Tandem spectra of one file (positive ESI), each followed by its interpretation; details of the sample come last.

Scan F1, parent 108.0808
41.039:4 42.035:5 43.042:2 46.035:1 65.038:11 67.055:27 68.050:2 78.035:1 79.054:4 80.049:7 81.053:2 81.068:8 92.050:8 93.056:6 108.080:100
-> Level 3: C7H9N | [M+H]+ | 2,6-Dimethylpyridine or isomer | Cc1cccc(C)n1 Could also be 3,5-Dimethylpyridine (Cc1cncc(C)c1). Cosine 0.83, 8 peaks.
Fragment ions: 108.080: precursor; 93.056: C6H7N+•; 92.050: C6H6N+ (loss of CH4); 80.049: C5H6N+ (loss of C2H4); 79.054: C6H7+ (loss of CH3N); 67.055: C5H7+ (loss of C2H3N); 65.038: C5H5+ (loss of C2H5N); 41.039: C3H5+ (loss of C4H5N)

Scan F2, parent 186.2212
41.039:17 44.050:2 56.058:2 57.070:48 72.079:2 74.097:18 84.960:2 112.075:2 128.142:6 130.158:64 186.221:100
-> Composition C12H28N+; not identified further. Estimated probability 1.00.
Fragment ions: 186.221: precursor; 130.158: C8H20N+ (loss of C4H8); 74.097: C4H12N+; 57.070: C4H9+; 41.039: C3H5+

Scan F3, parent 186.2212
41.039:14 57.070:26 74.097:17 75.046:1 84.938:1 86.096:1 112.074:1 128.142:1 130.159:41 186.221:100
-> Putatively Tributylamine (C12H27N, [M+H]+): CCCCN(CCCC)CCCC. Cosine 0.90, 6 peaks.
Fragment ions: 186.221: precursor; 130.159: C8H20N+ (loss of C4H8); 86.096: C5H12N+; 74.097: C4H12N+; 57.070: C4H9+

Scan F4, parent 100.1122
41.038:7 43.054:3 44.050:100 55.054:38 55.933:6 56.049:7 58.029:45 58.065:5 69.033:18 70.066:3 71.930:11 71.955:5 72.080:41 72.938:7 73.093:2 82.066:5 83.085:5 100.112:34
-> Ion C6H14N+, likely [M+H]+ of C6H13N; structure open. Estimated probability 0.97.
Fragment ions: 100.112: precursor; 83.085: C6H11+ (loss of NH3); 72.080: C4H10N+ (loss of C2H4); 58.065: C3H8N+ (loss of C3H6); 56.049: C3H6N+ (loss of C3H8); 55.054: C4H7+ (loss of C2H7N); 44.050: C2H6N+ (loss of C4H8); 41.038: C3H5+ (loss of C3H9N)
Ranked candidates for C6H13N [M+H]+: 0.13 CC1CCCCN1; 0.06 Cyclohexylamine, NC1CCCCC1; 0.03 2,5-dimethylpyrrolidine, CC1CCC(C)N1; 0.78 something else

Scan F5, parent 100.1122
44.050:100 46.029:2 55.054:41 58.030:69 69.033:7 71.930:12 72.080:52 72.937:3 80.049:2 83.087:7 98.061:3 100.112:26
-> Ion C6H14N+, likely [M+H]+ of C6H13N; structure open. Estimated probability 0.97.
Fragment ions: 100.112: precursor; 72.080: C4H10N+ (loss of C2H4); 55.054: C4H7+ (loss of C2H7N); 44.050: C2H6N+ (loss of C4H8)
Ranked candidates for C6H13N [M+H]+: 0.13 CC1CCCCN1; 0.06 Cyclohexylamine, NC1CCCCC1; 0.03 2,5-dimethylpyrrolidine, CC1CCC(C)N1; 0.78 something else

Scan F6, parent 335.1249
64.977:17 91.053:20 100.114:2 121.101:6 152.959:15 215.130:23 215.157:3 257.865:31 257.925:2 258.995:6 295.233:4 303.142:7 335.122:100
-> Unknown.

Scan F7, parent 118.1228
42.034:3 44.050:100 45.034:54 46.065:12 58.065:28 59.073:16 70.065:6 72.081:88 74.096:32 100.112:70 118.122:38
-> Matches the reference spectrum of N,N-Diethylethanolamine. Formula C6H15NO, ion [M+H]+, structure C(CO)N(CC)CC. A positional isomer or stereoisomer could give the same spectrum. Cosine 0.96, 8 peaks.
Fragment ions: 118.122: precursor; 100.112: C6H14N+ (loss of H2O); 74.096: C4H12N+ (loss of C2H4O); 72.081: C4H10N+ (loss of C2H6O); 70.065: C4H8N+ (loss of C2H8O); 58.065: C3H8N+ (loss of C3H8O); 46.065: C2H8N+ (loss of C4H8O); 45.034: C2H5O+ (loss of C4H11N); 44.050: C2H6N+ (loss of C4H10O)

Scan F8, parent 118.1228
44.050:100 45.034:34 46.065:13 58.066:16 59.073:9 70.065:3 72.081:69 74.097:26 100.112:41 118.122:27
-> N,N-Diethylethanolamine, C6H15NO, [M+H]+, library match (level 2). SMILES CCN(CC)CCO. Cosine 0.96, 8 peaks.
Fragment ions: 118.122: precursor; 100.112: C6H14N+ (loss of H2O); 74.097: C4H12N+ (loss of C2H4O); 72.081: C4H10N+ (loss of C2H6O); 70.065: C4H8N+ (loss of C2H8O); 58.066: C3H8N+ (loss of C3H8O); 46.065: C2H8N+ (loss of C4H8O); 45.034: C2H5O+ (loss of C4H11N); 44.050: C2H6N+ (loss of C4H10O)

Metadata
Source: Homo sapiens
Acquired on: 6545 Q-TOF LC/MS
Study: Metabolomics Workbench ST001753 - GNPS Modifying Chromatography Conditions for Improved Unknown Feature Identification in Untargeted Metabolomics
Keywords: GNPS
